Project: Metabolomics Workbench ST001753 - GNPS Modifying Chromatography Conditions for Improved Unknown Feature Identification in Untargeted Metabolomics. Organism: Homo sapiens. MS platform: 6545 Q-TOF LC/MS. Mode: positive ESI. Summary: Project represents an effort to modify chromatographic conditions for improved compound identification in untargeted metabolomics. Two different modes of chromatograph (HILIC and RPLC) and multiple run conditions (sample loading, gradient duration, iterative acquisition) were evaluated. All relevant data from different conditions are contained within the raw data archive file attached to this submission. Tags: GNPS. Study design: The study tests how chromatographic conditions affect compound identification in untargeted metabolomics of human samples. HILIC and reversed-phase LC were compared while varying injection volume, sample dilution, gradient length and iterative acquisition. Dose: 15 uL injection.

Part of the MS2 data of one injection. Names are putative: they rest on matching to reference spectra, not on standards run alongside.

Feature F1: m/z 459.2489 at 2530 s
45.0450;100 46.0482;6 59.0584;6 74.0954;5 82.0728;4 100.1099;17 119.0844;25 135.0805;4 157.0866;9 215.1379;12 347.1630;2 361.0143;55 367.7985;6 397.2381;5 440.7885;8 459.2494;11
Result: Unknown.

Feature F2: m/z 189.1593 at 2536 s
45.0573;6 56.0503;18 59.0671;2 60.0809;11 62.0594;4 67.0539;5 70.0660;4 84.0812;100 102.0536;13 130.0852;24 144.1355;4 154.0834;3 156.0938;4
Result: Fragment formulas: 130.0852 C6H12NO2+, 84.0812 C5H10N+, 56.0503 C3H6N+. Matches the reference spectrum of Nepsilon,nepsilon,nepsilon-trimethyllysine. Formula C9H20N2O2, ion [M+H]+, structure C[N+](C)(C)CCCCC(N)C(=O)[O-].

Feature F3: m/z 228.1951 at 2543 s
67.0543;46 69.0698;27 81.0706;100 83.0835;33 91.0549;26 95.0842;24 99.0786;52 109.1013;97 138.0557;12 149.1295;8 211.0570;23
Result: Assigned ions: 109.1013 C8H13+, 81.0706 C6H9+, 69.0698 C5H9+, 67.0543 C5H7+. Composition C13H26NO2+; not identified further. (p = 0.98)

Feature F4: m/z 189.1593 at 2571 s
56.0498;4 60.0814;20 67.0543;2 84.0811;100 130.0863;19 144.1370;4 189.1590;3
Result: The precursor loses C3H9N (trimethylamine) to 130.0863. Characteristic ions: 60.0814 protonated trimethylamine. Level 2: Nepsilon,nepsilon,nepsilon-trimethyllysine | C9H20N2O2 | [M+H]+ | C[N+](C)(C)CCCCC(N)C(=O)[O-]

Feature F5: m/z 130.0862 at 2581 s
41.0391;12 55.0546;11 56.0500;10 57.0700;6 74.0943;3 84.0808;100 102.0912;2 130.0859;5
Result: Fragment formulas: 84.0808 C5H10N+, 41.0391 C3H5+. Likely formula C6H11NO2 ([M+H]+, ion C6H12NO2+). Class: Carboxylic acids and derivatives. (p = 0.94).
Candidates for C6H11NO2 [M+H]+, with the chance of each: Pipecolic acid, O=C(O)C1CCCCN1: 0.18; cycloleucine, NC1(C(=O)O)CCCC1: 0.04; N-Methyl-L-proline, CN1CCCC1C(=O)O: 0.04; none of these: 0.74

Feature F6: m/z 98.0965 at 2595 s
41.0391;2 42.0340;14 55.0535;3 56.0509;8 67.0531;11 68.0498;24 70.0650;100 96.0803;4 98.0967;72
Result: Assigned ions: 70.0650 C4H8N+, 68.0498 C4H6N+, 42.0340 C2H4N+. Composition C6H12N+; not identified further. (p = 1.00).
Candidates, with the chance of each: 1-methylpiperidin-3-ol, CN1CCCC(O)C1 as [M+H-H2O]+: 0.10; 1-methyl-1-azoniabicyclo[3.1.0]hexane, C[N+]12CCCC1C2 as [M]+: 0.05; 1-ethyl-3,4-dihydro-2H-pyrrol-1-ium, CC[N+]1=CCCC1 as [M]+: 0.03; none of these: 0.82

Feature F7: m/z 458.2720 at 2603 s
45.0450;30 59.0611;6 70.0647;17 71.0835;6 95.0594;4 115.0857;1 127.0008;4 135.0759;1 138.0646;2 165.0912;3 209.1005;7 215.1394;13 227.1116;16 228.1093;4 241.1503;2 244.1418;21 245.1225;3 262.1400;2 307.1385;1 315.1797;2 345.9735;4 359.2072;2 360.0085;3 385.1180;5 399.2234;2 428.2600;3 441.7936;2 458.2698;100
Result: Assigned ions: 428.2600 C18H34N7O5+, 228.1093 C8H14N5O3+, 215.1394 C10H19N2O3+, 95.0594 C5H7N2+, 70.0647 C4H8N+, 59.0611 C2H7N2+. Likely formula C19H35N7O6 ([M+H]+, ion C19H36N7O6+). (p = 0.91).
Candidates for C19H35N7O6 [M+H]+, with the chance of each: CC(C)C(NC(=O)C1CCCN1C(=O)C(CCCNC(=N)N)NC(=O)C(N)CO)C(=O)O (in silico): 0.16; none of these: 0.84

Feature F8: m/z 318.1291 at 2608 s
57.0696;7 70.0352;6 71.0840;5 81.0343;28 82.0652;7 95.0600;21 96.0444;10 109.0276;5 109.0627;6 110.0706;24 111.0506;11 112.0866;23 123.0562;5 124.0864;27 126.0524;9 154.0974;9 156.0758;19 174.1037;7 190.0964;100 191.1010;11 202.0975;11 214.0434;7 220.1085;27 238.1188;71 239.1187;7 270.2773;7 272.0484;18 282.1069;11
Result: Assigned ions: 238.1188 C11H16N3O3+, 190.0964 C10H12N3O+, 124.0864 C6H10N3+, 81.0343 C5H5O+. Likely formula C12H19N3O7 ([M+H]+, ion C12H20N3O7+). Class: Carboxylic acids and derivatives. (p = 0.94).
Candidates for C12H19N3O7 [M+H]+, with the chance of each: <small>D</small>-Fructose-<small>L</small>-histidine, O=C(O)C(Cc1cnc[nH]1)NCC(=O)C(O)C(O)C(O)CO: 0.19; N-(1-Deoxy-1-fructosyl)histidine, O=C(O)C(Cc1c[nH]cn1)NCC1(O)OC(CO)C(O)C1O: 0.12; O=C(O)C(Cc1cnc[nH]1)NCC1(O)OCC(O)C(O)C1O: 0.05; none of these: 0.64

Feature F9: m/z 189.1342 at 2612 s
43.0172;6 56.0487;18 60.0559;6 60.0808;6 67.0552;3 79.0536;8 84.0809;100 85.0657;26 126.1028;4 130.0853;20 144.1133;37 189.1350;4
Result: Main product ions: 144.1133 C6H14N3O+, 130.0853 C6H12NO2+, 85.0657 C5H9O+, 84.0809 C5H10N+. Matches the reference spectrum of Homoarginine. Formula C7H16N4O2, ion [M+H]+, structure N=C(N)NCCCCC(N)C(=O)O. Belongs to Organic acids and derivatives / Carboxylic acids and derivatives.

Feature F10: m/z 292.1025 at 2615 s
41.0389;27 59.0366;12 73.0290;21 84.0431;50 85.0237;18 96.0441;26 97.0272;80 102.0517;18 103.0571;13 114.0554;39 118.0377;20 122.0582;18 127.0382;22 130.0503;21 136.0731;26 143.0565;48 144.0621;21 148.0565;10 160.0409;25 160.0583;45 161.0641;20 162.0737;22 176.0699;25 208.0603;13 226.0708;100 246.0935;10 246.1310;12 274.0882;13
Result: Assigned ions: 226.0708 C10H12NO5+, 176.0699 C10H10NO2+, 127.0382 C6H7O3+, 114.0554 C5H8NO2+, 96.0441 C5H6NO+, 41.0389 C3H5+. Composition C11H18NO8+; not identified further. (p = 0.93)

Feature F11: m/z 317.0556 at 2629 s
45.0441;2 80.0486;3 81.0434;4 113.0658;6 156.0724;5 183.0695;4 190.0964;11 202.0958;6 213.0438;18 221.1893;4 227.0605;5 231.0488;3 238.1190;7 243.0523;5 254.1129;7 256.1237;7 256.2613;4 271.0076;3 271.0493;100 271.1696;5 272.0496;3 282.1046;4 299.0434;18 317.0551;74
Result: No annotation.

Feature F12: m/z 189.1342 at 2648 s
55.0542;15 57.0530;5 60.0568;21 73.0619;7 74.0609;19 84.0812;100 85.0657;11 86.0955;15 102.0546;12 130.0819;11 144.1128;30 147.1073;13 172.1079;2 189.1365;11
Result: Main product ions: 144.1128 C6H14N3O+, 84.0812 C5H10N+. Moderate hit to Homoarginine, N=C(N)NCCCCC(N)C(=O)O; C7H16N4O2 as [M+H]+. The formula is firmer than the structure. (Organic acids and derivatives / Carboxylic acids and derivatives)

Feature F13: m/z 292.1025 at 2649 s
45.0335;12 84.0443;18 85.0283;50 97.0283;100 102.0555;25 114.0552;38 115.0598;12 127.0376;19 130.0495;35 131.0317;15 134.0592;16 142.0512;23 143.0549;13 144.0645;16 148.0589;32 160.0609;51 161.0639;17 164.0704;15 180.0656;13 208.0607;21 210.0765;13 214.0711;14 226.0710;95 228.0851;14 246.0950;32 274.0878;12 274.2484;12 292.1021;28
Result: Main product ions: 226.0710 C10H12NO5+, 97.0283 C5H5O2+. Composition C11H18NO8+; not identified further. Class: Carboxylic acids and derivatives. (p = 1.00)

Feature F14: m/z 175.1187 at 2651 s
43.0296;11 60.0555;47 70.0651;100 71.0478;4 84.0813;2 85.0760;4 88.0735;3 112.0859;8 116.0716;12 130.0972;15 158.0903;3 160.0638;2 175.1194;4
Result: Fragments: 130.0972 C5H12N3O+, 116.0716 C5H10NO2+, 112.0859 C5H10N3+, 70.0651 C4H8N+. Putatively Arginine (C6H14N4O2, [M+H]+): N=C(N)NCCCC(N)C(=O)O. (Organic acids and derivatives > Carboxylic acids and derivatives)

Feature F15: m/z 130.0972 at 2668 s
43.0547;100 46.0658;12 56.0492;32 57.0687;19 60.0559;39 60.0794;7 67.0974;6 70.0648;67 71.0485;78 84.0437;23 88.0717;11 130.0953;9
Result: Peaks explained: 71.0485 C4H7O+, 70.0648 C4H8N+, 56.0492 C3H6N+, 43.0547 C3H7+. Likely formula C5H11N3O ([M+H]+, ion C5H12N3O+). (p = 0.91).
Candidates, with the chance of each: 4-guanidinobutanal, N=C(N)NCCCC=O as [M+H]+: 0.34; 1-(diaminomethylidene)pyrrolidin-1-ium-2-ol, NC(N)=[N+]1CCCC1O as [M+H]+: 0.11; none of these: 0.55

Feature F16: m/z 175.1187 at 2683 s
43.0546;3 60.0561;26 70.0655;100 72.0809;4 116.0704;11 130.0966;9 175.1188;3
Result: Assigned ions: 116.0704 C5H10NO2+, 70.0655 C4H8N+. [M+H]+, C6H14N4O2, N=C(N)NCCCC(N)C(=O)O, Arginine [level 2]

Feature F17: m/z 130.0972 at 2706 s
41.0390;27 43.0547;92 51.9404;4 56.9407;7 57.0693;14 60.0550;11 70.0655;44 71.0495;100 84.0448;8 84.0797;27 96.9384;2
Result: Fragment formulas: 71.0495 C4H7O+, 70.0655 C4H8N+, 43.0547 C3H7+, 41.0390 C3H5+. Likely formula C5H11N3O ([M+H]+, ion C5H12N3O+). (p = 0.93).
Candidates, with the chance of each: 4-guanidinobutanal, N=C(N)NCCCC=O as [M+H]+: 0.34; 1-(diaminomethylidene)pyrrolidin-1-ium-2-ol, NC(N)=[N+]1CCCC1O as [M+H]+: 0.11; none of these: 0.55

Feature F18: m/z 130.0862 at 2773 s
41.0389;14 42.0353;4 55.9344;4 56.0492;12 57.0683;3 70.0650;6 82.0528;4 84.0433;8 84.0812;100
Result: Likely formula C6H11NO2 ([M+H]+, ion C6H12NO2+). Class: Carboxylic acids and derivatives. (p = 0.95).
Candidates for C6H11NO2 [M+H]+, with the chance of each: Pipecolic acid, O=C(O)C1CCCCN1: 0.18; cycloleucine, NC1(C(=O)O)CCCC1: 0.04; N-Methyl-L-proline, CN1CCCC1C(=O)O: 0.04; none of these: 0.74

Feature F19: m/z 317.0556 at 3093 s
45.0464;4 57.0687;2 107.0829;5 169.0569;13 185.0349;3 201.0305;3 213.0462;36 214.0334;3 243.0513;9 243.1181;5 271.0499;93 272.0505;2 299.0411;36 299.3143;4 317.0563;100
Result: No annotation.

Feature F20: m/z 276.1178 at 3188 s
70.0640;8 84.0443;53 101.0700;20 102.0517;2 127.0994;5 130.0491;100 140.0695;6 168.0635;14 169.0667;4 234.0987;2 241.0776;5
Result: Fragment formulas: 130.0491 C5H8NO3+, 84.0443 C4H6NO+. C10H17N3O6, seen as [M+H]+. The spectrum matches gamma-Glutamylglutamine, NC(=O)CCC(NC(=O)CCC(N)C(=O)O)C(=O)O (MSI level 2). Could also be Glu-Gln (N=C(O)CCC(N=C(O)C(N)CCC(=O)O)C(=O)O).

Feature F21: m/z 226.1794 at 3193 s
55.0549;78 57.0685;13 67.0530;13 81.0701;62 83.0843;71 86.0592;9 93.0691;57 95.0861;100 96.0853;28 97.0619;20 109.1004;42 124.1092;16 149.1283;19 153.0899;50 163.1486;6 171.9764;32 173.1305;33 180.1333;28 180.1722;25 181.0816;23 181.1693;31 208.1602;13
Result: Fragment formulas: 95.0861 C7H11+, 93.0691 C7H9+, 81.0701 C6H9+, 55.0549 C4H7+. Composition C13H24NO2+; not identified further. (p = 0.99)

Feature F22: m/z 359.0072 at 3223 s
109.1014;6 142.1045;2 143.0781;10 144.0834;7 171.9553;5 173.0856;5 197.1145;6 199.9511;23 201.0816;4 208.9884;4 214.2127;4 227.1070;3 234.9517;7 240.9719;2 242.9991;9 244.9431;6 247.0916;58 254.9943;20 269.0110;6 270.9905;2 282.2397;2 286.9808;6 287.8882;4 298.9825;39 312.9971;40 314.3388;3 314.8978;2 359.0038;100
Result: Not annotated.
